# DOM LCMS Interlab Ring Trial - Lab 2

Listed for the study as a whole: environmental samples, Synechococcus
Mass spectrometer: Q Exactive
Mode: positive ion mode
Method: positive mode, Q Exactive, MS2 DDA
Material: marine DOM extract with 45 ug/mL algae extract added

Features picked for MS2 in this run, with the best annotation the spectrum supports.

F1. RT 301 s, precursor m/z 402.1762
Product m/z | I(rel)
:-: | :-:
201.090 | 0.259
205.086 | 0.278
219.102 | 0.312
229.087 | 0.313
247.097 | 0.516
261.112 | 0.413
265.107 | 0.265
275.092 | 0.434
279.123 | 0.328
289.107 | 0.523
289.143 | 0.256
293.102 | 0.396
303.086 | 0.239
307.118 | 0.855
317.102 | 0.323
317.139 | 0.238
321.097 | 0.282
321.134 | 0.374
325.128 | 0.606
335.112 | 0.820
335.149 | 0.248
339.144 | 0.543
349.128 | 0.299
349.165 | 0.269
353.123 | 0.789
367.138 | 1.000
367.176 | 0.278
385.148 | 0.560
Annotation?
C18H28NO9+; most likely C18H24O9 as [M+NH4]+. No structure assigned.
Fragment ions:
  m/z 367.138 C18H23O8+ (loss of H2O + NH3)
  m/z 353.123 C17H21O8+ (loss of CH7NO)
  m/z 349.128 C18H21O7+ (loss of 2 H2O + NH3)
  m/z 339.144 C17H23O7+ (loss of CH5NO2)
  m/z 335.112 C17H19O7+ (loss of CH9NO2)
  m/z 325.128 C16H21O7+ (loss of C2H7NO2)
  m/z 321.134 C17H21O6+ (loss of CH7NO3)
  m/z 321.097 C16H17O7+ (loss of C2H11NO2)
  m/z 317.102 C17H17O6+ (loss of CH11NO3)
  m/z 307.118 C16H19O6+ (loss of C2H9NO3)
  m/z 303.086 C16H15O6+ (loss of C2H13NO3)
  m/z 293.102 C15H17O6+
  m/z 289.143 C17H21O4+
  m/z 289.107 C16H17O5+
  m/z 279.123 C15H19O5+
  m/z 275.092 C15H15O5+
  m/z 265.107 C14H17O5+
  m/z 261.112 C15H17O4+
  m/z 219.102 C13H15O3+
  m/z 205.086 C12H13O3+
  m/z 201.090 C13H13O2+

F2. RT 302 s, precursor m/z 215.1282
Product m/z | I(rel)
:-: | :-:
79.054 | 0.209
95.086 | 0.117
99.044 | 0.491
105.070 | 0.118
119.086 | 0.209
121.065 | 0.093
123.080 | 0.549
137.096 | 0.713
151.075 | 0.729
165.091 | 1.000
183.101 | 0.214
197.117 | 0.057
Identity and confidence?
Composition C11H19O4+; not identified further.
Fragment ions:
  m/z 197.117 C11H17O3+ (loss of H2O)
  m/z 183.101 C10H15O3+ (loss of CH4O)
  m/z 165.091 C10H13O2+ (loss of CH6O2)
  m/z 151.075 C9H11O2+ (loss of C2H8O2)
  m/z 137.096 C9H13O+ (loss of C2H6O3)
  m/z 121.065 C8H9O+ (loss of C3H10O3)
  m/z 119.086 C9H11+ (loss of C2H8O4)
  m/z 105.070 C8H9+
  m/z 99.044 C5H7O2+
  m/z 95.086 C7H11+
  m/z 79.054 C6H7+

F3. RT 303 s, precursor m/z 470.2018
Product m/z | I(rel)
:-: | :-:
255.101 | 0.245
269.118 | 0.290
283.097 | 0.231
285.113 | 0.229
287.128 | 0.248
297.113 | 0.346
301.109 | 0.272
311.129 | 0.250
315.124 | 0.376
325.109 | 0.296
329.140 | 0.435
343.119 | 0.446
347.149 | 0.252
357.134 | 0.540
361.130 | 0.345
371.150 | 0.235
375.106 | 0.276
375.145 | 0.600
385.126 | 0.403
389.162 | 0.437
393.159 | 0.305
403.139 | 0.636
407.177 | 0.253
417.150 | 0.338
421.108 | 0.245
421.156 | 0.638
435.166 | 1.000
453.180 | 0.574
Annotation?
Composition C22H32NO10+; not identified further.
Fragment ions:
  m/z 435.166 C22H27O9+ (loss of H2O + NH3)
  m/z 407.177 C17H29NO10+•
  m/z 403.139 C21H23O8+ (loss of CH9NO2)
  m/z 375.145 C20H23O7+ (loss of C2H9NO3)
  m/z 375.106 C19H19O8+ (loss of C3H13NO2)
  m/z 371.150 C21H23O6+ (loss of CH9NO4)
  m/z 361.130 C19H21O7+
  m/z 357.134 C20H21O6+
  m/z 347.149 C19H23O6+
  m/z 343.119 C19H19O6+
  m/z 329.140 C19H21O5+
  m/z 325.109 C19H17O5+
  m/z 311.129 C19H19O4+
  m/z 287.128 C17H19O4+
  m/z 255.101 C16H15O3+

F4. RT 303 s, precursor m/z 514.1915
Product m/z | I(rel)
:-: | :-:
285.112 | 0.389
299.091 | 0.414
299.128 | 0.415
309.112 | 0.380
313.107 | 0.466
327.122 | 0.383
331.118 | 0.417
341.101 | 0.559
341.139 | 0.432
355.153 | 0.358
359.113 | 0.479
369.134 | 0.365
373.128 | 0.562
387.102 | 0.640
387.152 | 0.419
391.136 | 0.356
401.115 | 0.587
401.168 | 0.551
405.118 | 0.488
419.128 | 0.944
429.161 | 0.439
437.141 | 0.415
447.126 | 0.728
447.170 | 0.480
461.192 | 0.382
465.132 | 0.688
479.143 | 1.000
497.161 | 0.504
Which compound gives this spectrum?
No annotation.

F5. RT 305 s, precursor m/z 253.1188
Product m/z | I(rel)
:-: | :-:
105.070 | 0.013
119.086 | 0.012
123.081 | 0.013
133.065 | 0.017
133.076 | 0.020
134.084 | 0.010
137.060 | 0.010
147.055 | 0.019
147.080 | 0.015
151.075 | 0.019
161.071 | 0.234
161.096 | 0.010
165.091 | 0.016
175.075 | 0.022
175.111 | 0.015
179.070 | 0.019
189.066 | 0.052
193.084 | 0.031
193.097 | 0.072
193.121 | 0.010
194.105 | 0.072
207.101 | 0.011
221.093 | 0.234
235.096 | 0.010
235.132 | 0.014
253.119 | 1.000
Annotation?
C12H17N2O4+; most likely C12H16N2O4 as [M+H]+. No structure assigned.
Fragment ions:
  m/z 253.119 C12H17N2O4+ precursor
  m/z 221.093 C11H13N2O3+ (loss of CH4O)
  m/z 194.105 C10H14N2O2+•
  m/z 193.097 C10H13N2O2+ (loss of C2H4O2)
  m/z 189.066 C10H9N2O2+ (loss of C2H8O2)
  m/z 179.070 C10H11O3+ (loss of C2H6N2O)
  m/z 175.075 C11H11O2+ (loss of CH6N2O2)
  m/z 165.091 C10H13O2+ (loss of C2H4N2O2)
  m/z 161.096 C11H13O+ (loss of CH4N2O3)
  m/z 161.071 C9H9N2O+ (loss of C3H8O3)
  m/z 151.075 C9H11O2+
  m/z 147.080 C10H11O+
  m/z 147.055 C8H7N2O+
  m/z 137.060 C8H9O2+
  m/z 133.076 C8H9N2+
  m/z 133.065 C9H9O+
  m/z 119.086 C9H11+
  m/z 105.070 C8H9+
Chance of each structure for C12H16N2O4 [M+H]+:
  methyl 3-[5-(3-methoxy-3-oxopropyl)pyrazin-2-yl]propanoate, COC(=O)CCc1cnc(CCC(=O)OC)cn1 11%
  other 89%

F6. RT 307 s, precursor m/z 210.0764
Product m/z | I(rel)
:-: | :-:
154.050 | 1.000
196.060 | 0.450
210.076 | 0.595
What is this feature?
Composition C10H12NO4+; not identified further.
Fragment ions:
  m/z 210.076 C10H12NO4+ precursor
  m/z 196.060 C9H10NO4+ (loss of CH2)
  m/z 154.050 C7H8NO3+ (loss of C3H4O)

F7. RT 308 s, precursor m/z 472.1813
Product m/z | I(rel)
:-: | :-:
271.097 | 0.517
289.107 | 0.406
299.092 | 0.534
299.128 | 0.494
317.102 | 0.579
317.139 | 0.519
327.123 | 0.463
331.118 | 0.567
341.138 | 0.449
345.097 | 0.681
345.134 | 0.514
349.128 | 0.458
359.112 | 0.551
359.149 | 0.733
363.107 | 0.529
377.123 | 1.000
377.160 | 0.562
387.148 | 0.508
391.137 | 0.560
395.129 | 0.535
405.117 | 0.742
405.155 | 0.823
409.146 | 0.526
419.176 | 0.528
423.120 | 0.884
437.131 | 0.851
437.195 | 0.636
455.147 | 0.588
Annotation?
C21H30NO11+; most likely C21H26O11 as [M+NH4]+. No structure assigned.
Fragment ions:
  m/z 405.117 C20H21O9+ (loss of CH9NO2)
  m/z 377.160 C20H25O7+ (loss of CH5NO4)
  m/z 377.123 C19H21O8+ (loss of C2H9NO3)
  m/z 363.107 C18H19O8+
  m/z 359.149 C20H23O6+
  m/z 359.112 C19H19O7+
  m/z 349.128 C18H21O7+
  m/z 345.134 C19H21O6+
  m/z 345.097 C18H17O7+
  m/z 341.138 C20H21O5+
  m/z 331.118 C18H19O6+
  m/z 327.123 C19H19O5+
  m/z 317.139 C18H21O5+
  m/z 299.128 C18H19O4+
  m/z 289.107 C16H17O5+

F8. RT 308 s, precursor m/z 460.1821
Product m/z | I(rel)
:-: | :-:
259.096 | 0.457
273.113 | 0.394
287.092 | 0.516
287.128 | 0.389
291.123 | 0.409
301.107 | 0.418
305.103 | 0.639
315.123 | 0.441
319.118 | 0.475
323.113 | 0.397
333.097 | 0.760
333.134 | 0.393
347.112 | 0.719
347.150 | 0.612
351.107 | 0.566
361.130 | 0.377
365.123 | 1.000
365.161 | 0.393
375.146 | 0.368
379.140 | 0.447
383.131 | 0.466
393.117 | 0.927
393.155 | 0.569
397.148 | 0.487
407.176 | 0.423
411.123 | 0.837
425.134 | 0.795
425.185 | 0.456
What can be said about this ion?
C20H30NO11+; most likely C20H26O11 as [M+NH4]+. No structure assigned.
Fragment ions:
  m/z 397.148 C19H25O9+ (loss of CH5NO2)
  m/z 393.117 C19H21O9+ (loss of CH9NO2)
  m/z 379.140 C19H23O8+ (loss of CH7NO3)
  m/z 365.161 C19H25O7+ (loss of CH5NO4)
  m/z 365.123 C18H21O8+ (loss of C2H9NO3)
  m/z 361.130 C19H21O7+ (loss of CH9NO4)
  m/z 351.107 C17H19O8+
  m/z 347.150 C19H23O6+
  m/z 347.112 C18H19O7+
  m/z 333.134 C18H21O6+
  m/z 333.097 C17H17O7+
  m/z 323.113 C16H19O7+
  m/z 319.118 C17H19O6+
  m/z 315.123 C18H19O5+
  m/z 301.107 C17H17O5+
  m/z 291.123 C16H19O5+
  m/z 287.128 C17H19O4+

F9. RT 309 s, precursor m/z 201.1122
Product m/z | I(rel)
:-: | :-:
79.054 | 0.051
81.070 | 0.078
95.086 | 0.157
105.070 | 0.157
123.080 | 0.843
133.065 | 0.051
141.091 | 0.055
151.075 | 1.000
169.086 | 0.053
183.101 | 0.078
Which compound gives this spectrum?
Composition C10H17O4+; not identified further.
Fragment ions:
  m/z 183.101 C10H15O3+ (loss of H2O)
  m/z 169.086 C9H13O3+ (loss of CH4O)
  m/z 151.075 C9H11O2+ (loss of CH6O2)
  m/z 141.091 C8H13O2+ (loss of C2H4O2)
  m/z 133.065 C9H9O+ (loss of CH8O3)
  m/z 105.070 C8H9+ (loss of C2H8O4)
  m/z 95.086 C7H11+
  m/z 81.070 C6H9+
  m/z 79.054 C6H7+

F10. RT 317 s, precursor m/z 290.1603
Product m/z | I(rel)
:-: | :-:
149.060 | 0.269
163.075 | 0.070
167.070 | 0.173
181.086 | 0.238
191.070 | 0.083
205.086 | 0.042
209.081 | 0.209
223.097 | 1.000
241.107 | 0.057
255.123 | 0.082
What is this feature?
Composition C13H24NO6+; not identified further.
Fragment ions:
  m/z 255.123 C13H19O5+ (loss of H2O + NH3)
  m/z 241.107 C12H17O5+ (loss of CH7NO)
  m/z 223.097 C12H15O4+ (loss of CH9NO2)
  m/z 209.081 C11H13O4+ (loss of C2H11NO2)
  m/z 205.086 C12H13O3+ (loss of CH11NO3)
  m/z 191.070 C11H11O3+ (loss of C2H13NO3)
  m/z 181.086 C10H13O3+
  m/z 163.075 C10H11O2+
  m/z 149.060 C9H9O2+

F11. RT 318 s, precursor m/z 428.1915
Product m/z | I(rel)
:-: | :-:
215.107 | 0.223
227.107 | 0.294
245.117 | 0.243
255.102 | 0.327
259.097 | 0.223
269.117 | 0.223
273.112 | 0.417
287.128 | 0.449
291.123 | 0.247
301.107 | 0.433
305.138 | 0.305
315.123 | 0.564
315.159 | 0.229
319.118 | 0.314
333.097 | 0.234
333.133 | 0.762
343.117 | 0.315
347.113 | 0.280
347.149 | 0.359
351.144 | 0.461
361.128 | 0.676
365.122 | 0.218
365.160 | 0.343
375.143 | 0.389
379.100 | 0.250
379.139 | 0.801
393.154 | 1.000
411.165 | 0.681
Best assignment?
C20H30NO9+; most likely C20H26O9 as [M+NH4]+. No structure assigned.
Fragment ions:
  m/z 411.165 C20H27O9+ (loss of NH3)
  m/z 393.154 C20H25O8+ (loss of H2O + NH3)
  m/z 379.139 C19H23O8+ (loss of CH7NO)
  m/z 375.143 C20H23O7+ (loss of 2 H2O + NH3)
  m/z 365.160 C19H25O7+ (loss of CH5NO2)
  m/z 365.122 C18H21O8+ (loss of C2H9NO)
  m/z 361.128 C19H21O7+ (loss of CH9NO2)
  m/z 351.144 C18H23O7+ (loss of C2H7NO2)
  m/z 347.149 C19H23O6+ (loss of CH7NO3)
  m/z 347.113 C18H19O7+ (loss of C2H11NO2)
  m/z 343.117 C19H19O6+ (loss of CH11NO3)
  m/z 333.133 C18H21O6+ (loss of C2H9NO3)
  m/z 333.097 C17H17O7+ (loss of C3H13NO2)
  m/z 319.118 C17H19O6+
  m/z 315.159 C19H23O4+
  m/z 315.123 C18H19O5+
  m/z 305.138 C17H21O5+
  m/z 301.107 C17H17O5+
  m/z 291.123 C16H19O5+
  m/z 287.128 C17H19O4+
  m/z 269.117 C17H17O3+
  m/z 245.117 C15H17O3+
  m/z 227.107 C15H15O2+
  m/z 215.107 C14H15O2+

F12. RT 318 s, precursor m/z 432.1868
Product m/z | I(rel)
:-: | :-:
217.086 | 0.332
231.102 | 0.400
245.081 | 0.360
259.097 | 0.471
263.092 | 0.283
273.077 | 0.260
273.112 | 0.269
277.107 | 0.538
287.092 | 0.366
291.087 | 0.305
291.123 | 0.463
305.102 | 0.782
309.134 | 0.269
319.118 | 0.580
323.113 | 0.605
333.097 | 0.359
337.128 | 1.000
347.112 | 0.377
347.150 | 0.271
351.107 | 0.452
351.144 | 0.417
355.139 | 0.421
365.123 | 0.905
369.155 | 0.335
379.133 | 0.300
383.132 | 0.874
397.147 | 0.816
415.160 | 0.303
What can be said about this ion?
Composition C19H30NO10+; not identified further.
Fragment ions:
  m/z 415.160 C19H27O10+ (loss of NH3)
  m/z 383.132 C18H23O9+ (loss of CH7NO)
  m/z 369.155 C18H25O8+ (loss of CH5NO2)
  m/z 365.123 C18H21O8+ (loss of CH9NO2)
  m/z 355.139 C17H23O8+ (loss of C2H7NO2)
  m/z 351.144 C18H23O7+ (loss of CH7NO3)
  m/z 351.107 C17H19O8+ (loss of C2H11NO2)
  m/z 347.112 C18H19O7+ (loss of CH11NO3)
  m/z 337.128 C17H21O7+ (loss of C2H9NO3)
  m/z 333.097 C17H17O7+ (loss of C2H13NO3)
  m/z 323.113 C16H19O7+
  m/z 319.118 C17H19O6+
  m/z 309.134 C16H21O6+
  m/z 305.102 C16H17O6+
  m/z 291.123 C16H19O5+
  m/z 287.092 C16H15O5+
  m/z 273.112 C16H17O4+
  m/z 231.102 C14H15O3+
  m/z 217.086 C13H13O3+

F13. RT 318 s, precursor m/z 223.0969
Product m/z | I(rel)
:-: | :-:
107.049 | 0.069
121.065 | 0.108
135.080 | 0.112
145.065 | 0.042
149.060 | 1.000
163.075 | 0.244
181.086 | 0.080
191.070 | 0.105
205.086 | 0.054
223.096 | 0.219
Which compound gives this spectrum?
Composition C12H15O4+; not identified further. Co-elutes with F10, which gives this ion as a fragment: possibly formed in the source.
Fragment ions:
  m/z 223.096 C12H15O4+ precursor
  m/z 205.086 C12H13O3+ (loss of H2O)
  m/z 191.070 C11H11O3+ (loss of CH4O)
  m/z 181.086 C10H13O3+ (loss of C2H2O)
  m/z 163.075 C10H11O2+ (loss of C2H4O2)
  m/z 149.060 C9H9O2+ (loss of C3H6O2)
  m/z 145.065 C10H9O+ (loss of C2H6O3)
  m/z 135.080 C9H11O+ (loss of C3H4O3)
  m/z 121.065 C8H9O+
  m/z 107.049 C7H7O+

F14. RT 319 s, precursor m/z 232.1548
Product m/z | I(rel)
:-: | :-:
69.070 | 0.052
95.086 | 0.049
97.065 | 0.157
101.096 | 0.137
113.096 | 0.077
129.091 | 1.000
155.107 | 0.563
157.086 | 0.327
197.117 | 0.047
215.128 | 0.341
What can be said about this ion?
Composition C11H22NO4+; not identified further.
Fragment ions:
  m/z 215.128 C11H19O4+ (loss of NH3)
  m/z 197.117 C11H17O3+ (loss of H2O + NH3)
  m/z 157.086 C8H13O3+ (loss of C3H9NO)
  m/z 155.107 C9H15O2+ (loss of C2H7NO2)
  m/z 129.091 C7H13O2+
  m/z 113.096 C7H13O+
  m/z 101.096 C6H13O+
  m/z 97.065 C6H9O+
  m/z 95.086 C7H11+
  m/z 69.070 C5H9+

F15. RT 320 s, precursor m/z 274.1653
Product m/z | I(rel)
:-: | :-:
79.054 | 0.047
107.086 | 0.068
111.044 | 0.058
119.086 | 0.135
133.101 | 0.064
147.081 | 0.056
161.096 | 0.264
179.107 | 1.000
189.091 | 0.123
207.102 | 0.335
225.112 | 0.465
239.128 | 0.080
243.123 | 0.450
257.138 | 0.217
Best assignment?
C13H24NO5+; most likely C13H20O5 as [M+NH4]+. No structure assigned.
Fragment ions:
  m/z 257.138 C13H21O5+ (loss of NH3)
  m/z 243.123 C12H19O5+ (loss of CH5N)
  m/z 239.128 C13H19O4+ (loss of H2O + NH3)
  m/z 225.112 C12H17O4+ (loss of CH7NO)
  m/z 207.102 C12H15O3+ (loss of CH9NO2)
  m/z 189.091 C12H13O2+ (loss of CH11NO3)
  m/z 179.107 C11H15O2+ (loss of C2H9NO3)
  m/z 161.096 C11H13O+
  m/z 147.081 C10H11O+
  m/z 133.101 C10H13+
  m/z 119.086 C9H11+
  m/z 111.044 C6H7O2+
  m/z 107.086 C8H11+
  m/z 79.054 C6H7+

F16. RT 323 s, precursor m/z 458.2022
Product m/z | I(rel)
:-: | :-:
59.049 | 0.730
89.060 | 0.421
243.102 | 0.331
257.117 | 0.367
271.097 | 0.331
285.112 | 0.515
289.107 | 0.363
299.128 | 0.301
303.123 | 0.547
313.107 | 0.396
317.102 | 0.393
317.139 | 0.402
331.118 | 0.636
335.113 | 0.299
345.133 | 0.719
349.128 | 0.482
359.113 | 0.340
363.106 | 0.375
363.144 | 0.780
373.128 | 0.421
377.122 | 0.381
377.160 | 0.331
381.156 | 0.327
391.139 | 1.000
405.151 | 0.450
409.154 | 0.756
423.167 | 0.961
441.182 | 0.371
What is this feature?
C21H32NO10+; most likely C21H28O10 as [M+NH4]+. No structure assigned.
Fragment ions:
  m/z 423.167 C21H27O9+ (loss of H2O + NH3)
  m/z 391.139 C20H23O8+ (loss of CH9NO2)
  m/z 381.156 C19H25O8+ (loss of C2H7NO2)
  m/z 377.160 C20H25O7+ (loss of CH7NO3)
  m/z 377.122 C19H21O8+ (loss of C2H11NO2)
  m/z 373.128 C20H21O7+ (loss of CH11NO3)
  m/z 363.144 C19H23O7+ (loss of C2H9NO3)
  m/z 363.106 C18H19O8+ (loss of C3H13NO2)
  m/z 359.113 C19H19O7+ (loss of C2H13NO3)
  m/z 349.128 C18H21O7+
  m/z 345.133 C19H21O6+
  m/z 331.118 C18H19O6+
  m/z 317.139 C18H21O5+
  m/z 313.107 C18H17O5+
  m/z 299.128 C18H19O4+
  m/z 243.102 C15H15O3+
  m/z 89.060 C4H9O2+
  m/z 59.049 C3H7O+

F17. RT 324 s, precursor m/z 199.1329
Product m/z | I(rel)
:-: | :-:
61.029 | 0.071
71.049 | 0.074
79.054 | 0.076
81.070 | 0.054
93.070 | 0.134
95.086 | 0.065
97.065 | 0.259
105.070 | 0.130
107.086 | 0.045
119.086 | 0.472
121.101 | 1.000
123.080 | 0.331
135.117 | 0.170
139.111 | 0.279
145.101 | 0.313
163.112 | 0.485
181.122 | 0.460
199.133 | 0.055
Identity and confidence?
Composition C11H19O3+; not identified further.
Fragment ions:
  m/z 199.133 C11H19O3+ precursor
  m/z 181.122 C11H17O2+ (loss of H2O)
  m/z 163.112 C11H15O+ (loss of 2 H2O)
  m/z 145.101 C11H13+ (loss of 3 H2O)
  m/z 139.111 C9H15O+ (loss of C2H4O2)
  m/z 135.117 C10H15+ (loss of CH2O2 + H2O)
  m/z 121.101 C9H13+ (loss of C2H6O3)
  m/z 119.086 C9H11+ (loss of C2H8O3)
  m/z 107.086 C8H11+ (loss of C3H8O3)
  m/z 105.070 C8H9+ (loss of C3H10O3)
  m/z 97.065 C6H9O+
  m/z 95.086 C7H11+
  m/z 93.070 C7H9+
  m/z 81.070 C6H9+
  m/z 79.054 C6H7+
  m/z 71.049 C4H7O+
  m/z 61.029 C2H5O2+

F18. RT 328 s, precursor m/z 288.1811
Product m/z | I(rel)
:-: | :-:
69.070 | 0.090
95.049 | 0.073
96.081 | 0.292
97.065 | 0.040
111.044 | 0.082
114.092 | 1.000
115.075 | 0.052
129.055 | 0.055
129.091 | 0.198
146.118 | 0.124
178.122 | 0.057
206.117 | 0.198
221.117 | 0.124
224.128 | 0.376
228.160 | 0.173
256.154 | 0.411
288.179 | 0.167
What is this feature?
Composition C14H26NO5+; not identified further. Likely class: Fatty Acyls.
Fragment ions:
  m/z 288.179 C14H26NO5+ precursor
  m/z 256.154 C13H22NO4+ (loss of CH4O)
  m/z 228.160 C12H22NO3+ (loss of C2H4O2)
  m/z 224.128 C12H18NO3+ (loss of C2H8O2)
  m/z 221.117 C13H17O3+ (loss of CH9NO2)
  m/z 206.117 C12H16NO2+ (loss of C2H10O3)
  m/z 178.122 C11H16NO+
  m/z 146.118 C7H16NO2+
  m/z 129.091 C7H13O2+
  m/z 129.055 C6H9O3+
  m/z 115.075 C6H11O2+
  m/z 114.092 C6H12NO+
  m/z 111.044 C6H7O2+
  m/z 97.065 C6H9O+
  m/z 96.081 C6H10N+
  m/z 95.049 C6H7O+
  m/z 69.070 C5H9+

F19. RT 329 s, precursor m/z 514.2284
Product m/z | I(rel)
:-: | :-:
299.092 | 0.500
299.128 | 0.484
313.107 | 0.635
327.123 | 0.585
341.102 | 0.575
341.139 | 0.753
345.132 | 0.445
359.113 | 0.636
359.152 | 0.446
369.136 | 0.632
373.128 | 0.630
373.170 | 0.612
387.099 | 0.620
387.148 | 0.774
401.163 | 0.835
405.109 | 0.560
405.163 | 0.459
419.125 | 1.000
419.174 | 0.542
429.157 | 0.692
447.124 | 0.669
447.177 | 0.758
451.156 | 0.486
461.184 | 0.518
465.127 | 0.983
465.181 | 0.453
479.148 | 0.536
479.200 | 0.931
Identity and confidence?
Unknown.

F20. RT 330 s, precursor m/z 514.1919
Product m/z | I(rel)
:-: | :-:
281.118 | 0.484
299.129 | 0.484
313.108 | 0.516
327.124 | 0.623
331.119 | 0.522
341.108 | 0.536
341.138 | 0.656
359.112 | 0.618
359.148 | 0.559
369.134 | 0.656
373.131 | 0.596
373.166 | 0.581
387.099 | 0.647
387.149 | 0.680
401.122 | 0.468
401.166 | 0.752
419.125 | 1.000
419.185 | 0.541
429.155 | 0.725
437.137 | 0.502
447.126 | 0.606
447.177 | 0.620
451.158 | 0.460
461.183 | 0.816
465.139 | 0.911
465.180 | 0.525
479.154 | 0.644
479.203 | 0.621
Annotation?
No annotation.

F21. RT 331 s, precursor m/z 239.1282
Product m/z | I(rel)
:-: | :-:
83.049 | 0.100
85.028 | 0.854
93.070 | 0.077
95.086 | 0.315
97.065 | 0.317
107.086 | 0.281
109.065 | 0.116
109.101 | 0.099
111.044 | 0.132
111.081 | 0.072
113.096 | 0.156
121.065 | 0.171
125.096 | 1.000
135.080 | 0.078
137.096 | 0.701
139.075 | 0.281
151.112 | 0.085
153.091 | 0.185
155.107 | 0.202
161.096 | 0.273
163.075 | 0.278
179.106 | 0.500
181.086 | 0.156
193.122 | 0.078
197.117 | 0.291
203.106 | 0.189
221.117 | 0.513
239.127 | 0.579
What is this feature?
Composition C13H19O4+; not identified further.
Fragment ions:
  m/z 239.127 C13H19O4+ precursor
  m/z 221.117 C13H17O3+ (loss of H2O)
  m/z 203.106 C13H15O2+ (loss of 2 H2O)
  m/z 197.117 C11H17O3+ (loss of C2H2O)
  m/z 193.122 C12H17O2+ (loss of CH2O2)
  m/z 181.086 C10H13O3+ (loss of C3H6O)
  m/z 179.106 C11H15O2+ (loss of C2H4O2)
  m/z 163.075 C10H11O2+ (loss of C3H8O2)
  m/z 161.096 C11H13O+ (loss of C2H6O3)
  m/z 155.107 C9H15O2+ (loss of C4H4O2)
  m/z 153.091 C9H13O2+ (loss of C4H6O2)
  m/z 151.112 C10H15O+ (loss of C3H4O3)
  m/z 139.075 C8H11O2+
  m/z 137.096 C9H13O+
  m/z 135.080 C9H11O+
  m/z 125.096 C8H13O+
  m/z 121.065 C8H9O+
  m/z 113.096 C7H13O+
  m/z 111.081 C7H11O+
  m/z 111.044 C6H7O2+
  m/z 109.101 C8H13+
  m/z 109.065 C7H9O+
  m/z 107.086 C8H11+
  m/z 97.065 C6H9O+
  m/z 95.086 C7H11+
  m/z 93.070 C7H9+
  m/z 85.028 C4H5O2+
  m/z 83.049 C5H7O+

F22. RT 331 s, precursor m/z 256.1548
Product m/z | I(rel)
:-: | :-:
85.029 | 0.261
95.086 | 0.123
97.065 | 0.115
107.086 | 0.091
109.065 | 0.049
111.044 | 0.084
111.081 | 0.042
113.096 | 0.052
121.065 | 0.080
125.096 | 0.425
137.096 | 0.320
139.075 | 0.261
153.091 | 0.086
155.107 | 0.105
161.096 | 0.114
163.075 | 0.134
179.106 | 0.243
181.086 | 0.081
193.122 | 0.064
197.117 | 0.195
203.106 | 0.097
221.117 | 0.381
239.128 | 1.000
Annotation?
Composition C13H22NO4+; not identified further.
Fragment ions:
  m/z 239.128 C13H19O4+ (loss of NH3)
  m/z 221.117 C13H17O3+ (loss of H2O + NH3)
  m/z 203.106 C13H15O2+ (loss of 2 H2O + NH3)
  m/z 197.117 C11H17O3+ (loss of C2H5NO)
  m/z 193.122 C12H17O2+ (loss of CH5NO2)
  m/z 181.086 C10H13O3+ (loss of C3H9NO)
  m/z 179.106 C11H15O2+ (loss of C2H7NO2)
  m/z 163.075 C10H11O2+ (loss of C3H11NO2)
  m/z 161.096 C11H13O+ (loss of C2H9NO3)
  m/z 155.107 C9H15O2+
  m/z 153.091 C9H13O2+
  m/z 139.075 C8H11O2+
  m/z 137.096 C9H13O+
  m/z 125.096 C8H13O+
  m/z 121.065 C8H9O+
  m/z 113.096 C7H13O+
  m/z 111.081 C7H11O+
  m/z 111.044 C6H7O2+
  m/z 109.065 C7H9O+
  m/z 107.086 C8H11+
  m/z 97.065 C6H9O+
  m/z 95.086 C7H11+
  m/z 85.029 C4H5O2+
